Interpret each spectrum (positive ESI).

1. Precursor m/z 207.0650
(81.0707, 400) / (84.9604, 484) / (91.0546, 1052) [C7H7+] / (93.0700, 879) [C7H9+] / (105.0702, 726) [C8H9+] / (115.9645, 638) / (119.0494, 2090) [C8H7O+ (loss of C3H4O3)] / (119.0858, 1063) [C9H11+ (loss of C2O4)] / (121.0651, 424) [C8H9O+ (loss of C3H2O3)] / (123.0798, 503) [C8H11O+ (loss of C3O3)] / (133.1011, 563) / (136.0522, 584) [C8H8O2+•] / (147.0441, 2094) [C9H7O2+ (loss of C2H4O2)] / (147.1172, 1572) / (149.0598, 710) [C9H9O2+ (loss of C2H2O2)] / (151.0752, 1398) [C9H11O2+ (loss of C2O2)] / (161.1318, 558) / (164.0469, 2683) [C9H8O3+•] / (165.1134, 477) / (179.0703, 2891) [C10H11O3+ (loss of CO)] / (189.0110, 397) / (192.0415, 1417) [C10H8O4+•] / (207.0652, 10000) [C11H11O4+ precursor].
Call: Composition C11H11O4+; not identified further. Observed at 285 s.

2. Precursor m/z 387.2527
(81.0702, 616) [C6H9+] / (93.0702, 273) [C7H9+] / (95.0859, 578) [C7H11+] / (107.0858, 357) [C8H11+] / (109.1016, 323) [C8H13+] / (119.0856, 308) [C9H11+] / (121.0650, 403) [C8H9O+] / (121.1012, 318) [C9H13+] / (133.1011, 291) [C10H13+] / (135.1169, 343) [C10H15+] / (145.1011, 333) [C11H13+] / (149.0960, 287) [C10H13O+] / (157.1010, 313) [C12H13+] / (159.1165, 440) [C12H15+] / (173.0957, 1322) [C12H13O+] / (175.1117, 1190) [C12H15O+] / (181.1225, 403) [C11H17O2+] / (185.1321, 341) [C14H17+] / (187.1121, 455) [C13H15O+] / (191.1069, 446) [C12H15O2+] / (201.1274, 297) [C14H17O+] / (213.1274, 308) [C15H17O+] / (227.1432, 383) [C16H19O+] / (315.1961, 413) / (351.2324, 762) [C24H31O2+ (loss of 2 H2O)] / (369.2420, 10000) [C24H33O3+ (loss of H2O)] / (370.2443, 1219) / (387.2528, 1265) [C24H35O4+ precursor].
Call: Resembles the [M+H-2H2O]+ spectrum of Muricholic acid (CC(CCC(=O)O)C1CCC2C3C(O)C(O)C4CC(O)CCC4(C)C3CCC12C, m/z 373.2737); the precursor differs by +O -H2. 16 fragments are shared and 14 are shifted. Ion formula C24H35O4+. The scaffold is a hypothesis. Observed at 287 s.

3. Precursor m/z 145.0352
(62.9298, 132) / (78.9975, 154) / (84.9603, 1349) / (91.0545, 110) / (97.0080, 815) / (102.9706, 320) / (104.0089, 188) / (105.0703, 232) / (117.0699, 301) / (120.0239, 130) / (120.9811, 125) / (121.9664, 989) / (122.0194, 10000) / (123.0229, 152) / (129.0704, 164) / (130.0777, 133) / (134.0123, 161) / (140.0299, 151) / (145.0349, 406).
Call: Not annotated. Observed at 288 s.

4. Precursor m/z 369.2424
(67.0549, 472) [C5H7+] / (81.0705, 739) [C6H9+] / (95.0858, 898) [C7H11+] / (105.0703, 432) [C8H9+] / (107.0856, 387) [C8H11+] / (109.1012, 416) [C8H13+] / (119.0856, 451) [C9H11+] / (121.0648, 624) [C8H9O+] / (121.1012, 520) [C9H13+] / (145.1012, 811) [C11H13+] / (147.1165, 407) [C11H15+] / (157.1012, 531) [C12H13+] / (159.1165, 685) [C12H15+] / (169.1017, 436) [C13H13+] / (173.0957, 1516) [C12H13O+] / (175.1119, 1498) [C12H15O+] / (181.1223, 538) [C11H17O2+] / (187.1114, 716) [C13H15O+] / (201.1279, 446) [C14H17O+] / (209.1337, 597) [C16H17+] / (213.1270, 384) [C15H17O+] / (215.1424, 386) [C15H19O+] / (227.1436, 502) [C16H19O+] / (315.1951, 632) [C20H27O3+ (loss of C4H6)] / (327.1945, 493) / (333.2209, 465) [C24H29O+ (loss of 2 H2O)] / (351.2323, 893) [C24H31O2+ (loss of H2O)] / (369.2421, 10000) [C24H33O3+ precursor].
Call: Composition C24H33O3+; not identified further. Class: Steroids and steroid derivatives. Observed at 288 s.

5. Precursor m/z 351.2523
(81.0705, 1577) [C6H9+] / (93.0703, 1481) [C7H9+] / (95.0860, 1538) [C7H11+] / (105.0702, 1411) [C8H9+] / (107.0858, 2111) [C8H11+] / (119.0853, 1000) [C9H11+] / (121.1013, 1022) [C9H13+] / (133.1012, 1041) [C10H13+] / (135.1168, 1104) [C10H15+] / (145.1008, 925) [C11H13+] / (147.1166, 2749) [C11H15+] / (149.0956, 1307) [C10H13O+] / (157.1010, 1187) [C12H13+] / (159.1172, 1460) [C12H15+] / (173.0955, 856) [C12H13O+] / (173.1324, 957) [C13H17+] / (175.1120, 1492) [C12H15O+] / (209.1323, 924) / (241.1578, 885) / (253.1953, 1074) [C19H25+ (loss of C2H10O4)] / (255.2101, 1816) [C19H27+ (loss of C2H8O4)] / (271.2054, 1687) [C19H27O+ (loss of C2H8O3)] / (279.2108, 1270) [C21H27+ (loss of H8O4)] / (297.2216, 3479) [C21H29O+ (loss of 3 H2O)] / (315.1980, 999) / (315.2316, 10000) [C21H31O2+ (loss of 2 H2O)] / (316.2347, 1411) / (351.2556, 1547) [C21H35O4+ precursor].
Call: Composition C21H35O4+; not identified further. Observed at 289 s.

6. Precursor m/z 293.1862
(55.0550, 228) / (81.0702, 103) / (83.0860, 521) [C6H11+] / (95.0863, 115) / (108.0811, 3333) [C7H10N+] / (126.0913, 702) [C7H12NO+] / (150.0913, 1364) [C9H12NO+] / (151.1119, 186) / (168.1019, 10000) [C9H14NO2+] / (169.1055, 371) / (233.1647, 153) / (275.1748, 379) / (293.1845, 555) [C16H25N2O3+ precursor].
Call: Composition C16H25N2O3+; not identified further. Observed at 291 s.

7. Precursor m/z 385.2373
(81.0705, 337) [C6H9+] / (95.0858, 630) [C7H11+] / (107.0858, 367) [C8H11+] / (109.1011, 359) [C8H13+] / (119.0863, 350) [C9H11+] / (121.1013, 429) [C9H13+] / (133.1008, 352) [C10H13+] / (145.1006, 311) [C11H13+] / (155.0854, 463) [C12H11+] / (157.1010, 436) [C12H13+] / (159.1161, 502) / (161.1324, 319) [C12H17+] / (173.0959, 872) [C12H13O+] / (181.1013, 370) [C14H13+] / (187.1112, 309) [C13H15O+] / (193.1011, 413) [C15H13+] / (195.1162, 384) [C15H15+] / (201.1632, 373) [C15H21+] / (207.1163, 733) [C16H15+] / (209.1323, 466) [C16H17+] / (213.1275, 316) [C15H17O+] / (216.1141, 966) [C14H16O2+•] / (221.1334, 413) [C17H17+] / (266.1658, 587) [C19H22O+•] / (323.2012, 339) [C22H27O2+ (loss of C2H6O2)] / (349.2160, 662) [C24H29O2+ (loss of 2 H2O)] / (367.2259, 2642) [C24H31O3+ (loss of H2O)] / (385.2367, 10000) [C24H33O4+ precursor].
Call: Composition C24H33O4+; not identified further. Class: Steroids and steroid derivatives. Observed at 292 s.

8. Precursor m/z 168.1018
(50.0599, 226) / (55.0186, 371) / (56.9656, 381) / (81.0705, 376) / (84.9602, 2003) / (102.9705, 867) / (107.0496, 426) [C7H7O+ (loss of C2H7NO)] / (107.0859, 1047) [C8H11+ (loss of CH3NO2)] / (108.0811, 10000) [C7H10N+ (loss of C2H4O2)] / (109.0649, 518) [C7H9O+ (loss of C2H5NO)] / (117.9598, 601) / (120.9809, 335) / (121.1011, 699) / (150.0912, 1074) [C9H12NO+ (loss of H2O)] / (168.1017, 2849) [C9H14NO2+ precursor].
Call: Composition C9H14NO2+; not identified further. Observed at 293 s.

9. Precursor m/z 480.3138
(75.0269, 10000) [C3H7S+] / (81.0704, 3428) [C6H9+] / (95.0858, 4934) [C7H11+] / (105.0702, 2008) [C8H9+] / (107.0857, 3254) [C8H11+] / (109.1014, 3855) [C8H13+] / (123.0807, 1959) [C8H11O+] / (145.1009, 2505) [C11H13+] / (147.1169, 2690) [C11H15+] / (157.1012, 3386) [C12H13+] / (159.1167, 2605) [C12H15+] / (173.1329, 2040) [C13H17+] / (185.1326, 2184) [C14H17+] / (197.1321, 2108) [C15H17+] / (199.1480, 3420) [C15H19+] / (209.1333, 3284) [C16H17+] / (211.1477, 2068) [C16H19+] / (223.1484, 2023) [C17H19+] / (251.1794, 2262) [C19H23+] / (269.1896, 2668) [C19H25O+] / (307.2415, 8291) / (317.2265, 2197) [C24H29+] / (325.2527, 5488) [C23H33O+] / (335.2368, 6519) [C24H31O+] / (353.2471, 4624) [C24H33O2+] / (444.2946, 2517) [C27H42NO2S+ (loss of 2 H2O)] / (462.3034, 5347) [C27H44NO3S+ (loss of H2O)] / (480.3136, 10000) [C27H46NO4S+ precursor].
Call: C27H46NO4S+; most likely C27H45NO4S as [M+H]+. No structure assigned. Observed at 294 s.
Chance of each structure for C27H45NO4S [M+H]+: CSCCNC(=O)C=CC(C)C1CCC2C3C(O)C(O)C4CC(O)CCC4(C)C3CCC12C (in silico): 11%; CSCCNC(=O)CC=C(C)C1CCC2C3C(O)CC4CC(O)CCC4(C)C3CC(O)C12C (in silico): 4%; not listed: 85%

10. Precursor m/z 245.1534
(81.0705, 717) [C6H9+] / (95.0859, 175) / (119.0858, 175) / (135.1168, 191) / (137.0958, 161) / (143.0852, 200) / (149.0961, 7188) [C10H13O+ (loss of C6H8O)] / (150.0992, 411) / (157.1007, 192) / (161.0950, 220) / (165.0906, 421) [C10H13O2+ (loss of C6H8)] / (175.1120, 417) [C12H15O+ (loss of C4H6O)] / (185.1324, 234) / (186.1040, 251) / (187.1108, 481) / (188.1188, 449) / (189.1274, 1053) [C13H17O+ (loss of C3H4O)] / (199.1118, 271) / (199.1475, 406) [C15H19+ (loss of CH2O2)] / (201.1272, 10000) [C14H17O+ (loss of C2H4O)] / (202.1309, 681) / (203.1430, 3308) [C14H19O+ (loss of C2H2O)] / (212.1196, 606) / (217.1586, 243) / (227.1427, 3340) [C16H19O+ (loss of H2O)] / (228.1452, 292) / (245.1534, 9385) [C16H21O2+ precursor].
Call: Composition C16H21O2+; not identified further. Class: Benzopyrans. Observed at 296 s.

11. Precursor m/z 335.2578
(81.0704, 2988) / (93.0704, 2607) / (95.0859, 2673) [C7H11+] / (105.0701, 1960) [C8H9+] / (107.0858, 4333) [C8H11+] / (109.1014, 4133) [C8H13+] / (119.0856, 2053) [C9H11+] / (121.1013, 3030) [C9H13+] / (123.1171, 1575) [C9H15+] / (133.1012, 2377) [C10H13+] / (135.1169, 4607) [C10H15+] / (145.1008, 1582) [C11H13+] / (147.1167, 4102) [C11H15+] / (149.1325, 4370) [C11H17+] / (159.1167, 2639) [C12H15+] / (161.1324, 2421) [C12H17+] / (171.1167, 1191) [C13H15+] / (173.1328, 1875) [C13H17+] / (175.1483, 1469) [C13H19+] / (185.1322, 1552) / (187.1487, 1417) [C14H19+] / (255.2100, 2422) / (273.2218, 1351) / (281.2262, 6074) [C21H29+ (loss of 3 H2O)] / (299.2366, 10000) [C21H31O+ (loss of 2 H2O)] / (300.2403, 1443) / (317.2478, 4482) [C21H33O2+ (loss of H2O)] / (335.2595, 8887) [C21H35O3+ precursor].
Call: Level 3: C21H34O3 | [M+H]+ | 11-Keto-pregnanediol or isomer | OC1CCC2(C)C(CCC3C4CCC(C(C)O)C4(C)CC(=O)C32)C1. Observed at 296 s.

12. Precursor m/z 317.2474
(67.0549, 665) [C5H7+] / (81.0703, 1163) [C6H9+] / (93.0703, 1069) [C7H9+] / (95.0861, 853) [C7H11+] / (105.0703, 450) [C8H9+] / (107.0858, 1488) [C8H11+] / (109.1015, 1299) [C8H13+] / (119.0858, 641) [C9H11+] / (121.1013, 958) [C9H13+] / (131.0856, 411) [C10H11+] / (133.1012, 646) [C10H13+] / (135.1168, 1603) [C10H15+] / (147.1171, 613) [C11H15+] / (149.0964, 464) [C10H13O+] / (149.1325, 3711) [C11H17+] / (159.1168, 623) [C12H15+] / (161.1323, 693) [C12H17+] / (173.1328, 404) [C13H17+] / (175.1476, 614) [C13H19+] / (180.1018, 1073) / (201.1643, 400) [C15H21+] / (253.1954, 605) [C19H25+ (loss of C2H8O2)] / (255.2113, 674) [C19H27+ (loss of C2H6O2)] / (257.2260, 960) [C19H29+ (loss of C2H4O2)] / (271.2052, 974) [C19H27O+ (loss of C2H6O)] / (281.2246, 1100) / (299.2360, 1975) / (317.2473, 10000) [C21H33O2+ precursor].
Call: Composition C21H33O2+; not identified further. Observed at 297 s.

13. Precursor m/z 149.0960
(55.0549, 51) / (65.0392, 119) [C5H5+ (loss of C5H8O)] / (67.0548, 62) / (79.0548, 422) [C6H7+ (loss of C4H6O)] / (81.0704, 160) [C6H9+ (loss of C4H4O)] / (91.0547, 492) [C7H7+ (loss of C3H6O)] / (93.0339, 61) / (93.0703, 1926) [C7H9+ (loss of C3H4O)] / (95.0495, 125) [C6H7O+ (loss of C4H6)] / (103.0547, 117) [C8H7+ (loss of C2H6O)] / (105.0702, 842) [C8H9+ (loss of C2H4O)] / (106.0729, 62) / (107.0858, 328) [C8H11+ (loss of C2H2O)] / (116.0622, 107) / (119.0857, 136) [C9H11+ (loss of CH2O)] / (120.0888, 61) / (121.0286, 465) / (121.0650, 134) [C8H9O+ (loss of C2H4)] / (121.1013, 1841) [C9H13+ (loss of CO)] / (122.0192, 85) / (122.1048, 81) / (123.0806, 223) [C8H11O+ (loss of C2H2)] / (126.9722, 76) / (131.0491, 51) / (131.0855, 59) / (149.0961, 10000) [C10H13O+ precursor].
Call: Composition C10H13O+; not identified further. Observed at 297 s.

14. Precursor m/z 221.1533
(55.0550, 484) [C4H7+] / (69.0704, 599) [C5H9+] / (79.0546, 792) [C6H7+] / (81.0704, 2080) [C6H9+] / (85.0653, 693) / (91.0545, 542) [C7H7+] / (93.0704, 2233) [C7H9+] / (95.0858, 1239) [C7H11+] / (105.0701, 1682) [C8H9+] / (107.0858, 4077) [C8H11+] / (109.0649, 630) [C7H9O+] / (119.0857, 2084) [C9H11+] / (121.1013, 707) [C9H13+] / (127.0756, 792) [C7H11O2+ (loss of C7H10)] / (133.1010, 883) [C10H13+ (loss of C4H8O2)] / (143.0858, 976) [C11H11+ (loss of C3H10O2)] / (147.0804, 605) [C10H11O+ (loss of C4H10O)] / (147.1166, 514) [C11H15+ (loss of C3H6O2)] / (159.1171, 1571) [C12H15+ (loss of C2H6O2)] / (161.0958, 544) [C11H13O+ (loss of C3H8O)] / (161.1324, 10000) [C12H17+ (loss of C2H4O2)] / (162.1356, 585) / (165.0910, 1046) [C10H13O2+ (loss of C4H8)] / (175.1479, 1665) [C13H19+ (loss of CH2O2)] / (185.1326, 2108) [C14H17+ (loss of 2 H2O)] / (193.1583, 645) / (203.1428, 3491) [C14H19O+ (loss of H2O)] / (221.1533, 6392) [C14H21O2+ precursor].
Call: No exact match. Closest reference: Walleminone, C=C1CC(O)C(O)C(C)C(=O)CC2C1CC2(C)C ([M+H-H2O]+ 235.1693), shifted by -14.0157 (-CH2). 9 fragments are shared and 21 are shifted. Ion formula C14H21O2+. The formula is firmer than the structure. Observed at 299 s.

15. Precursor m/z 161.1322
(55.0550, 371) [C4H7+] / (67.0549, 1006) [C5H7+ (loss of C7H10)] / (69.0706, 655) [C5H9+ (loss of C7H8)] / (79.0548, 730) [C6H7+ (loss of C6H10)] / (81.0704, 1970) [C6H9+ (loss of C6H8)] / (84.9598, 319) / (91.0547, 2164) [C7H7+ (loss of C5H10)] / (93.0702, 1161) [C7H9+ (loss of C5H8)] / (95.0494, 188) / (95.0860, 797) [C7H11+ (loss of C5H6)] / (105.0702, 6416) [C8H9+ (loss of C4H8)] / (106.0733, 186) / (107.0858, 432) [C8H11+ (loss of C4H6)] / (111.0081, 192) / (111.9690, 249) / (115.0547, 260) / (117.0704, 201) / (119.0858, 6011) [C9H11+ (loss of C3H6)] / (120.0882, 188) / (133.0650, 752) / (133.1012, 3298) [C10H13+ (loss of C2H4)] / (134.1042, 246) / (148.0831, 186) / (161.1324, 10000) [C12H17+ precursor].
Call: Composition C12H17+; not identified further. Observed at 300 s.

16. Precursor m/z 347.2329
(58.0659, 140) / (60.0451, 144) / (119.0857, 3865) [C9H11+] / (123.0556, 219) [C6H7N2O+] / (130.0652, 346) [C9H8N+] / (136.0630, 302) / (146.0598, 210) [C9H8NO+] / (149.0708, 839) [C8H9N2O+] / (150.0551, 135) / (158.0604, 150) / (159.0679, 194) / (161.0711, 276) [C9H9N2O+] / (174.0549, 327) [C10H8NO2+] / (175.0865, 784) [C10H11N2O+] / (192.0654, 919) [C10H10NO3+] / (208.0836, 267) / (209.0918, 365) [C10H13N2O3+] / (218.0810, 1299) [C12H12NO3+] / (221.0918, 1299) [C11H13N2O3+] / (228.2310, 430) / (244.2062, 139) / (270.1848, 357) [C18H24NO+ (loss of C2H7NO2)] / (286.2168, 152) / (287.2099, 661) / (329.1741, 754) / (329.2152, 185) / (330.2061, 613) [C20H28NO3+ (loss of NH3)] / (347.2325, 10000) [C20H31N2O3+ precursor].
Call: C20H31N2O3+; most likely C20H30N2O3 as [M+H]+. No structure assigned. Observed at 300 s.

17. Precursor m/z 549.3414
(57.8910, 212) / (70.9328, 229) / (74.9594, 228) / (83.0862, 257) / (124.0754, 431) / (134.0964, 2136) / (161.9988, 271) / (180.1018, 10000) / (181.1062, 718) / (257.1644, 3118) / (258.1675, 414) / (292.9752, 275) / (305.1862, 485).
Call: Unassigned. Observed at 304 s.

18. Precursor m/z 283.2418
(69.0706, 500) [C5H9+] / (81.0705, 1072) [C6H9+] / (93.0705, 443) [C7H9+] / (95.0859, 1526) [C7H11+] / (107.0858, 919) [C8H11+] / (109.1010, 864) [C8H13+] / (119.0853, 719) [C9H11+] / (121.1013, 580) [C9H13+] / (131.0857, 564) [C10H11+] / (133.1012, 535) [C10H13+] / (135.1171, 1074) [C10H15+] / (145.1015, 975) [C11H13+] / (147.1170, 453) [C11H15+] / (149.1327, 544) [C11H17+] / (159.1164, 1119) [C12H15+] / (160.8475, 421) / (161.1326, 506) [C12H17+] / (171.1172, 472) [C13H15+] / (173.1322, 1233) [C13H17+] / (175.1482, 942) [C13H19+] / (187.1479, 1531) [C14H19+ (loss of C7H12)] / (189.8877, 503) / (199.1481, 560) [C15H19+ (loss of C6H12)] / (201.1645, 1002) [C15H21+ (loss of C6H10)] / (213.1641, 855) [C16H21+ (loss of C5H10)] / (220.0361, 448) / (227.1785, 621) / (283.2416, 10000) [C21H31+ precursor].
Call: Composition C21H31+; not identified further. Observed at 304 s.
Chance of each structure for C21H34O2 [M+H-2H2O]+: C=CC1CCC2C3C(O)CC4CC(O)CCC4(C)C3CCC12C: 13%; C=CC1CCC2C3CCC4CC(O)CCC4(C)C3CC(O)C12C: 9%; not listed: 78%

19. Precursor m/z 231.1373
(62.0608, 2591) / (85.0075, 2073) / (93.0702, 3149) [C7H9+] / (95.0857, 3056) [C7H11+] / (105.0698, 3404) [C8H9+] / (107.0858, 6056) [C8H11+] / (107.8433, 2199) / (109.1012, 2724) [C8H13+] / (119.0856, 5000) [C9H11+] / (131.0852, 2459) [C10H11+] / (146.8724, 2233) / (158.0607, 2969) / (160.1207, 2732) / (185.1336, 3564) [C14H17+ (loss of CH2O2)] / (189.0910, 3821) [C12H13O2+ (loss of C3H6)] / (189.1287, 2598) / (198.1178, 2541) / (203.1073, 3768) [C13H15O2+ (loss of C2H4)] / (231.1383, 10000) [C15H19O2+ precursor].
Call: Composition C15H19O2+; not identified further. Observed at 305 s.
Chance of each structure for C15H18O2 [M+H]+: Dehydrocostus lactone, C=C1C(=O)OC2C1CCC(=C)C1CCC(=C)C12: 33%; Furanodienone, CC1=CC(=O)c2c(C)coc2CC(C)=CCC1: 10%; not listed: 57%

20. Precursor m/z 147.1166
(55.0549, 298) [C4H7+ (loss of C7H8)] / (64.9280, 74) / (67.0550, 793) [C5H7+ (loss of C6H8)] / (69.0705, 441) [C5H9+ (loss of C6H6)] / (73.8986, 65) / (79.0548, 531) [C6H7+ (loss of C5H8)] / (81.0705, 815) [C6H9+ (loss of C5H6)] / (84.0815, 84) / (91.0547, 2791) [C7H7+ (loss of C4H8)] / (92.0580, 125) / (93.0703, 395) [C7H9+ (loss of C4H6)] / (97.0081, 62) / (105.0702, 5669) [C8H9+ (loss of C3H6)] / (106.0735, 255) / (117.0699, 150) / (118.0741, 65) / (119.0490, 119) / (119.0857, 4563) [C9H11+ (loss of C2H4)] / (120.0891, 225) / (122.0195, 109) / (123.9644, 223) / (124.0150, 1037) / (130.0287, 215) / (131.0853, 89) / (142.0252, 154) / (145.1011, 282) / (147.1168, 10000) [C11H15+ precursor].
Call: Composition C11H15+; not identified further. Observed at 306 s.

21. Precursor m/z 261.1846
(55.0551, 1002) [C4H7+] / (81.0704, 1680) [C6H9+] / (91.0546, 776) [C7H7+] / (93.0703, 1310) [C7H9+] / (95.0860, 2478) [C7H11+] / (101.0600, 1467) [C5H9O2+] / (105.0702, 2292) [C8H9+] / (107.0859, 2413) [C8H11+] / (109.1015, 1123) [C8H13+] / (119.0857, 3892) [C9H11+] / (121.1013, 1255) [C9H13+] / (133.1011, 2415) [C10H13+] / (135.1166, 595) [C10H15+] / (145.1014, 1304) [C11H13+] / (147.1167, 3081) [C11H15+] / (153.0908, 681) [C9H13O2+] / (159.1165, 1250) [C12H15+] / (161.1324, 2607) [C12H17+] / (169.1009, 640) / (173.1326, 660) [C13H17+ (loss of C4H8O2)] / (183.1168, 872) [C14H15+ (loss of C3H10O2)] / (197.1322, 1077) [C15H17+ (loss of C2H8O2)] / (201.1637, 3269) [C15H21+ (loss of C2H4O2)] / (205.1216, 771) / (215.1431, 948) [C15H19O+ (loss of C2H6O)] / (225.1637, 1942) [C17H21+ (loss of 2 H2O)] / (243.1741, 2218) [C17H23O+ (loss of H2O)] / (261.1846, 10000) [C17H25O2+ precursor].
Call: Composition C17H25O2+; not identified further. Observed at 306 s.

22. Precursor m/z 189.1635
(55.0550, 119) [C4H7+] / (67.0549, 328) [C5H7+] / (69.0705, 120) [C5H9+] / (79.0548, 334) [C6H7+] / (81.0704, 1538) [C6H9+] / (82.0737, 57) / (83.0860, 74) / (91.0547, 406) [C7H7+ (loss of C7H14)] / (93.0703, 1218) [C7H9+ (loss of C7H12)] / (95.0859, 2473) [C7H11+ (loss of C7H10)] / (96.0891, 73) / (97.1015, 84) / (105.0702, 745) [C8H9+ (loss of C6H12)] / (107.0858, 2266) [C8H11+ (loss of C6H10)] / (108.0890, 81) / (109.1014, 746) [C8H13+ (loss of C6H8)] / (119.0857, 892) [C9H11+ (loss of C5H10)] / (121.1013, 486) [C9H13+ (loss of C5H8)] / (133.1012, 2374) [C10H13+ (loss of C4H8)] / (134.1041, 122) / (143.0855, 78) / (145.1013, 151) [C11H13+ (loss of C3H8)] / (147.1168, 1197) [C11H15+ (loss of C3H6)] / (148.1203, 75) / (161.1325, 764) [C12H17+ (loss of C2H4)] / (171.1167, 215) / (187.1478, 63) / (189.1637, 10000) [C14H21+ precursor].
Call: Composition C14H21+; not identified further. Observed at 306 s.

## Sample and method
Source: Rattus norvegicus
MS platform: Q Exactive
Method: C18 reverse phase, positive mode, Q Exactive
Material: feces
Latitude and longitude as deposited: 42.06 N, 87.67 W
Time: time point 2
Strain: Sprague Dawley
Extract: methanol-water methanol-water (1:1)
Treatment: control diet
Title: ONR Primary - Stool and Plasma
